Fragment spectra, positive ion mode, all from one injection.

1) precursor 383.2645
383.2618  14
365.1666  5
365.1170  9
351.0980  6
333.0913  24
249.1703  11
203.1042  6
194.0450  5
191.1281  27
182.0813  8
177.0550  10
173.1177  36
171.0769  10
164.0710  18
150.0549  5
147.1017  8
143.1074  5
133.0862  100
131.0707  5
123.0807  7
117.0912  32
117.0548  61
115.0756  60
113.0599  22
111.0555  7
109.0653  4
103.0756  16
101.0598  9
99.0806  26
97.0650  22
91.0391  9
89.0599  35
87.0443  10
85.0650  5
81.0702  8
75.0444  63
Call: C18H39O8+; most likely C18H38O8 as [M+H]+. No structure assigned. Likely class: Organooxygen compounds. (p = 0.90). Retention 5.2 min.
Peak formulas, by exact mass: 75.0444: C3H7O2+; 81.0702: C6H9+; 85.0650: C5H9O+; 87.0443: C4H7O2+; 89.0599: C4H9O2+; 91.0391: C3H7O3+; 97.0650: C6H9O+; 99.0806: C6H11O+; 101.0598: C5H9O2+; 103.0756: C5H11O2+; 109.0653: C7H9O+; 113.0599: C6H9O2+; 115.0756: C6H11O2+; 117.0548: C5H9O3+; 117.0912: C6H13O2+; 123.0807: C8H11O+; 131.0707: C6H11O3+; 143.1074: C8H15O2+; 147.1017: C7H15O3+; 173.1177: C9H17O3+; 191.1281: C9H19O4+; 249.1703: C12H25O5+; 383.2618: C18H39O8+ (precursor)

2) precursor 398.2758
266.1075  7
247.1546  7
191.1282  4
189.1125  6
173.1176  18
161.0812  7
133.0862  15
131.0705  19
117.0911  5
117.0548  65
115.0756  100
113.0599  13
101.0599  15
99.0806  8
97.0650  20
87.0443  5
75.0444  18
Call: C18H40NO8+; most likely C18H36O8 as [M+NH4]+. No structure assigned. (p = 0.97). Retention 5.1 min.
Peak formulas, by exact mass: 75.0444: C3H7O2+; 87.0443: C4H7O2+; 97.0650: C6H9O+; 99.0806: C6H11O+; 101.0599: C5H9O2+; 113.0599: C6H9O2+; 115.0756: C6H11O2+; 117.0548: C5H9O3+; 117.0911: C6H13O2+; 131.0705: C6H11O3+; 161.0812: C7H13O4+; 173.1176: C9H17O3+; 189.1125: C9H17O4+; 191.1282: C9H19O4+

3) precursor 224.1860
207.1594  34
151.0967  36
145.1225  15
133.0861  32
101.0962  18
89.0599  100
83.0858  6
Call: C10H22O4, seen as [M+NH4]+; assigned to Triethylene glycol monobutyl ether, CCCCOCCOCCOCCO. Likely class: Organooxygen compounds. (p = 0.96). Retention 5.3 min.
Candidates for C10H22O4 [M+NH4]+, with the chance of each: Triethylene glycol monobutyl ether, CCCCOCCOCCOCCO 0.96; not listed 0.04
Peak formulas, by exact mass: 83.0858: C6H11+; 89.0599: C4H9O2+; 101.0962: C6H13O+; 145.1225: C8H17O2+ (C2H9NO2 lost); 151.0967: C6H15O4+ (C4H11N lost); 207.1594: C10H23O4+ (NH3 lost)

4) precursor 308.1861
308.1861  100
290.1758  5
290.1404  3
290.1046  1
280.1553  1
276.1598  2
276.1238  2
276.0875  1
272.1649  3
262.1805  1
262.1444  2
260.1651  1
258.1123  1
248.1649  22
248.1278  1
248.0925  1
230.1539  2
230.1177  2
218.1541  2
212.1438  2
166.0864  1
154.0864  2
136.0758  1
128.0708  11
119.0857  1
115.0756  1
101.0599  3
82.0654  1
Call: C17H26NO4+; most likely C17H25NO4 as [M+H]+. No structure assigned. (p = 0.76). Retention 5.0 min.
Peak formulas, by exact mass: 82.0654: C5H8N+; 101.0599: C5H9O2+; 115.0756: C6H11O2+; 119.0857: C9H11+; 128.0708: C6H10NO2+; 136.0758: C8H10NO+; 154.0864: C8H12NO2+; 166.0864: C9H12NO2+; 212.1438: C15H18N+ (C2H8O4 lost); 218.1541: C14H20NO+ (C3H6O3 lost); 230.1177: C14H16NO2+ (C3H10O2 lost); 230.1539: C15H20NO+ (C2H6O3 lost); 248.1278: C14H18NO3+ (C3H8O lost); 248.1649: C15H22NO2+ (C2H4O2 lost); 260.1651: C16H22NO2+ (CH4O2 lost); 262.1444: C15H20NO3+ (C2H6O lost); 262.1805: C16H24NO2+ (CH2O2 lost); 272.1649: C17H22NO2+ (2 H2O lost); 276.1598: C16H22NO3+ (CH4O lost); 280.1553: C15H22NO4+ (C2H4 lost); 290.1758: C17H24NO3+ (H2O lost); 308.1861: C17H26NO4+ (precursor)

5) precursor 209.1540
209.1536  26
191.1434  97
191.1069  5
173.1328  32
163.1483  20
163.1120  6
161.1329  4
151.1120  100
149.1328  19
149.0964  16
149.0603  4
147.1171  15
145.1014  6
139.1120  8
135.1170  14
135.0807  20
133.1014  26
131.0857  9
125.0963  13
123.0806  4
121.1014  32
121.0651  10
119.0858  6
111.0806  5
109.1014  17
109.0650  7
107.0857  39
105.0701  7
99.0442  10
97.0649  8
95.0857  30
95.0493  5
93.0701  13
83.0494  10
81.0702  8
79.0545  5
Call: The ion is C13H21O2+. May be an in-source fragment. (p = 1.00). Retention 5.2 min.
Peak formulas, by exact mass: 79.0545: C6H7+; 81.0702: C6H9+; 83.0494: C5H7O+; 93.0701: C7H9+; 95.0493: C6H7O+; 95.0857: C7H11+; 97.0649: C6H9O+; 99.0442: C5H7O2+; 105.0701: C8H9+; 107.0857: C8H11+; 109.0650: C7H9O+; 109.1014: C8H13+; 111.0806: C7H11O+ (C6H10O lost); 119.0858: C9H11+ (C4H10O2 lost); 121.0651: C8H9O+ (C5H12O lost); 121.1014: C9H13+ (C4H8O2 lost); 123.0806: C8H11O+ (C5H10O lost); 125.0963: C8H13O+ (C5H8O lost); 131.0857: C10H11+ (C3H10O2 lost); 135.0807: C9H11O+ (C4H10O lost); 135.1170: C10H15+ (C3H6O2 lost); 139.1120: C9H15O+ (C4H6O lost); 145.1014: C11H13+ (C2H8O2 lost); 147.1171: C11H15+ (C2H6O2 lost); 149.0964: C10H13O+ (C3H8O lost); 149.1328: C11H17+ (C2H4O2 lost); 151.1120: C10H15O+ (C3H6O lost); 161.1329: C12H17+ (CH4O2 lost); 163.1120: C11H15O+ (C2H6O lost); 163.1483: C12H19+ (CH2O2 lost); 173.1328: C13H17+ (2 H2O lost); 191.1434: C13H19O+ (H2O lost); 209.1536: C13H21O2+ (precursor)

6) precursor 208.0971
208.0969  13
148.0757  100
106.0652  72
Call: C11H14NO3+; most likely C11H13NO3 as [M+H]+. No structure assigned. (p = 0.99). Retention 5.0 min.
Candidates for C11H13NO3 [M+H]+, with the chance of each: 3-(4-acetamidophenyl)propanoic acid, CC(=O)Nc1ccc(CCC(=O)O)cc1 0.30; methyl 2-(4-acetamidophenyl)acetate, COC(=O)Cc1ccc(NC(C)=O)cc1 0.04; not listed 0.66
Peak formulas, by exact mass: 106.0652: C7H8N+; 148.0757: C9H10NO+ (C2H4O2 lost); 208.0969: C11H14NO3+ (precursor)

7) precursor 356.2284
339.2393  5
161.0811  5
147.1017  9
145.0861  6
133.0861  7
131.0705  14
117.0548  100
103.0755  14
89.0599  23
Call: C15H34NO8+; most likely C15H30O8 as [M+NH4]+. No structure assigned. (p = 0.98). Retention 4.9 min.
Candidates for C15H30O8 [M+NH4]+, with the chance of each: CCOCCOCCOCCOCCOCCOCC(=O)OC 0.18; COCCOCCOCCOCCOCCOCCC(=O)OC 0.09; CCOC(=O)COCCOCCOCCOCCOCCOC 0.03; not listed 0.70
Peak formulas, by exact mass: 89.0599: C4H9O2+; 103.0755: C5H11O2+; 117.0548: C5H9O3+; 131.0705: C6H11O3+; 145.0861: C7H13O3+; 147.1017: C7H15O3+; 161.0811: C7H13O4+

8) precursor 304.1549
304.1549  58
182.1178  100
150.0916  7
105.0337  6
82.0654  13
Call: Cocaine, C17H21NO4, [M+H]+, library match (level 2). SMILES COC(=O)C1C(OC(=O)c2ccccc2)CC2CCC1N2C. (Benzene and substituted derivatives). Retention 5.2 min.
Peak formulas, by exact mass: 82.0654: C5H8N+; 105.0337: C7H5O+ benzoyl; 150.0916: C9H12NO+; 182.1178: C10H16NO2+; 304.1549: C17H22NO4+ (precursor)

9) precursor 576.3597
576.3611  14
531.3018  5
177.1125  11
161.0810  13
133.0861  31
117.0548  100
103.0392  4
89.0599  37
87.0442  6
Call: C25H54NO13+; most likely C25H50O13 as [M+NH4]+. No structure assigned. Likely class: Carboxylic acids and derivatives. (p = 0.98). Retention 4.9 min.
Candidates for C25H50O13 [M+NH4]+, with the chance of each: CCOCCOCCOCCOCCOCCOCCOCCOCCOCCOCCOCC(=O)OC 0.29; CCOC(=O)CCOCCOCCOCCOCCOCCOCCOCCOCCOCCOCCO 0.06; not listed 0.65
Peak formulas, by exact mass: 87.0442: C4H7O2+; 89.0599: C4H9O2+; 103.0392: C4H7O3+; 117.0548: C5H9O3+; 161.0810: C7H13O4+; 177.1125: C8H17O4+; 531.3018: C23H47O13+ (C2H7N lost); 576.3611: C25H54NO13+ (precursor)

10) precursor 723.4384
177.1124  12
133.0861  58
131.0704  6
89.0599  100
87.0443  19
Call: C32H66O17, seen as [M+H]+; assigned to HO-PEG16-OH, OCCOCCOCCOCCOCCOCCOCCOCCOCCOCCOCCOCCOCCOCCOCCOCCO. Likely class: Organooxygen compounds. (p = 0.95). Retention 5.0 min.
Candidates for C32H66O17 [M+H]+, with the chance of each: HO-PEG16-OH, OCCOCCOCCOCCOCCOCCOCCOCCOCCOCCOCCOCCOCCOCCOCCOCCO 0.95; not listed 0.05
Peak formulas, by exact mass: 87.0443: C4H7O2+; 89.0599: C4H9O2+; 131.0704: C6H11O3+; 177.1124: C8H17O4+

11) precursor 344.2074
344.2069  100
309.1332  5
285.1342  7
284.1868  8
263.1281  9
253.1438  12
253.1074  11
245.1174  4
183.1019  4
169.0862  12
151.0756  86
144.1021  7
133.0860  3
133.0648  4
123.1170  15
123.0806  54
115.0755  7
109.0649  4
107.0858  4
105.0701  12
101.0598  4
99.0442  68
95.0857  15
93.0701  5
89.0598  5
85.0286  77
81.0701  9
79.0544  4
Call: Fragments are those of a acylcarnitine. Mass fits CAR 10:2;O2, C17H29NO6, as [M+H]+. Retention 5.0 min.
Peak formulas, by exact mass: 79.0544: C6H7+; 81.0701: C6H9+; 85.0286: C4H5O2+; 89.0598: C4H9O2+; 93.0701: C7H9+; 95.0857: C7H11+; 99.0442: C5H7O2+; 101.0598: C5H9O2+; 105.0701: C8H9+; 107.0858: C8H11+; 109.0649: C7H9O+; 115.0755: C6H11O2+; 123.0806: C8H11O+; 123.1170: C9H15+; 133.0648: C9H9O+; 144.1021: C7H14NO2+; 151.0756: C9H11O2+; 169.0862: C9H13O3+; 183.1019: C10H15O3+; 245.1174: C15H17O3+ (C2H13NO3 lost); 253.1438: C14H21O4+ (C3H9NO2 lost); 263.1281: C15H19O4+ (C2H11NO2 lost); 284.1868: C15H26NO4+ (C2H4O2 lost); 285.1342: C14H21O6+ (C3H9N lost); 344.2069: C17H30NO6+ (precursor)

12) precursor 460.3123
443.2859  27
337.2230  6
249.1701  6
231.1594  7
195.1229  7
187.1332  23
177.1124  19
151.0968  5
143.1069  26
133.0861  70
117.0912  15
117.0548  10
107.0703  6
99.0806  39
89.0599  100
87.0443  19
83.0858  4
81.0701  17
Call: C20H46NO10+; most likely C20H42O10 as [M+NH4]+. No structure assigned. Likely class: Organooxygen compounds. (p = 0.99). Retention 4.9 min.
Peak formulas, by exact mass: 81.0701: C6H9+; 83.0858: C6H11+; 87.0443: C4H7O2+; 89.0599: C4H9O2+; 99.0806: C6H11O+; 107.0703: C4H11O3+; 117.0548: C5H9O3+; 117.0912: C6H13O2+; 143.1069: C8H15O2+; 151.0968: C6H15O4+; 177.1124: C8H17O4+; 187.1332: C10H19O3+; 195.1229: C8H19O5+; 231.1594: C12H23O4+; 249.1701: C12H25O5+; 443.2859: C20H43O10+ (NH3 lost)

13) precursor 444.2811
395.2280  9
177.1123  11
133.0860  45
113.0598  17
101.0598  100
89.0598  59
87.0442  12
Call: C19H42NO10+; most likely C19H38O10 as [M+NH4]+. No structure assigned. (p = 0.99). Retention 5.1 min.
Candidates for C19H38O10 [M+NH4]+, with the chance of each: COC(=O)CCCOCCOCCOCCOCCOCCOCCOCCO (in silico) 0.07; CCOC(=O)CCOCCOCCOCCOCCOCCOCCOCCO 0.06; not listed 0.87
Peak formulas, by exact mass: 87.0442: C4H7O2+; 89.0598: C4H9O2+; 101.0598: C5H9O2+; 113.0598: C6H9O2+; 177.1123: C8H17O4+; 395.2280: C18H35O9+ (CH7NO lost)

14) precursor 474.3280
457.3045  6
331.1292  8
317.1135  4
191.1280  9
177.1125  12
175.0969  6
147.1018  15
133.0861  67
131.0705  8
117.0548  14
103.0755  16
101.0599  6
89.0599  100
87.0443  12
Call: C21H48NO10+; most likely C21H44O10 as [M+NH4]+. No structure assigned. Likely class: Organooxygen compounds. (p = 0.95). Retention 5.0 min.
Candidates for C21H44O10 [M+NH4]+, with the chance of each: CCOCCOCCOCCOCCOCCOCCOCCOCCOCCOC 0.12; not listed 0.88
Peak formulas, by exact mass: 87.0443: C4H7O2+; 89.0599: C4H9O2+; 101.0599: C5H9O2+; 103.0755: C5H11O2+; 117.0548: C5H9O3+; 131.0705: C6H11O3+; 147.1018: C7H15O3+; 175.0969: C8H15O4+; 177.1125: C8H17O4+; 191.1280: C9H19O4+

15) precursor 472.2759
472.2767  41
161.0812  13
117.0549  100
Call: C20H42NO11+; most likely C20H38O11 as [M+NH4]+. No structure assigned. (p = 0.88). Retention 5.2 min.
Candidates for C20H38O11 [M+NH4]+, with the chance of each: CCOC(=O)CCOCCOCCOCCOCCOCCOCCOCC(=O)OC 0.12; COC(=O)COCCOCCOCCOCCOCCOCCOCCOCC(C)=O (in silico) 0.05; COC(=O)CCCOCCOCCOCCOCCOCCOCCOCC(=O)OC (in silico) 0.03; not listed 0.80
Peak formulas, by exact mass: 117.0549: C5H9O3+; 161.0812: C7H13O4+; 472.2767: C20H42NO11+ (precursor)

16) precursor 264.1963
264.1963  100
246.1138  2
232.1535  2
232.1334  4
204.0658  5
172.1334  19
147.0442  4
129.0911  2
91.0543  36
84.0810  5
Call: The ion is C16H26NO2+. (p = 0.99). Retention 4.9 min.
Peak formulas, by exact mass: 84.0810: C5H10N+; 91.0543: C7H7+; 129.0911: C7H13O2+; 172.1334: C9H18NO2+ (C7H8 lost); 264.1963: C16H26NO2+ (precursor)

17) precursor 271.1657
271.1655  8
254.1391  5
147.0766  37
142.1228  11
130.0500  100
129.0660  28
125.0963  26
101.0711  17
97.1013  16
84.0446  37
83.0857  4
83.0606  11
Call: C13H23N2O4+; most likely C13H22N2O4 as [M+H]+. No structure assigned. Likely class: Carboxylic acids and derivatives. (p = 0.93). Retention 5.2 min.
Peak formulas, by exact mass: 83.0606: C4H7N2+; 83.0857: C6H11+; 84.0446: C4H6NO+; 97.1013: C7H13+; 101.0711: C4H9N2O+; 125.0963: C8H13O+; 129.0660: C5H9N2O2+; 130.0500: C5H8NO3+; 142.1228: C8H16NO+; 147.0766: C5H11N2O3+; 254.1391: C13H20NO4+ (NH3 lost); 271.1655: C13H23N2O4+ (precursor)

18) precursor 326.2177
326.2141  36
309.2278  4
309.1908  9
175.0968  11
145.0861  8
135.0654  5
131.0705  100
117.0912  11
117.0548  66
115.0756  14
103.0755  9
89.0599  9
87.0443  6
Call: C14H32NO7+; most likely C14H28O7 as [M+NH4]+. No structure assigned. (p = 0.94). Retention 5.3 min.
Peak formulas, by exact mass: 87.0443: C4H7O2+; 89.0599: C4H9O2+; 103.0755: C5H11O2+; 115.0756: C6H11O2+; 117.0548: C5H9O3+; 117.0912: C6H13O2+; 131.0705: C6H11O3+; 135.0654: C5H11O4+; 145.0861: C7H13O3+; 175.0968: C8H15O4+; 309.1908: C14H29O7+ (NH3 lost); 326.2141: C14H32NO7+ (precursor)

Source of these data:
Source given for the study: environmental samples
Instrument: Q Exactive
Study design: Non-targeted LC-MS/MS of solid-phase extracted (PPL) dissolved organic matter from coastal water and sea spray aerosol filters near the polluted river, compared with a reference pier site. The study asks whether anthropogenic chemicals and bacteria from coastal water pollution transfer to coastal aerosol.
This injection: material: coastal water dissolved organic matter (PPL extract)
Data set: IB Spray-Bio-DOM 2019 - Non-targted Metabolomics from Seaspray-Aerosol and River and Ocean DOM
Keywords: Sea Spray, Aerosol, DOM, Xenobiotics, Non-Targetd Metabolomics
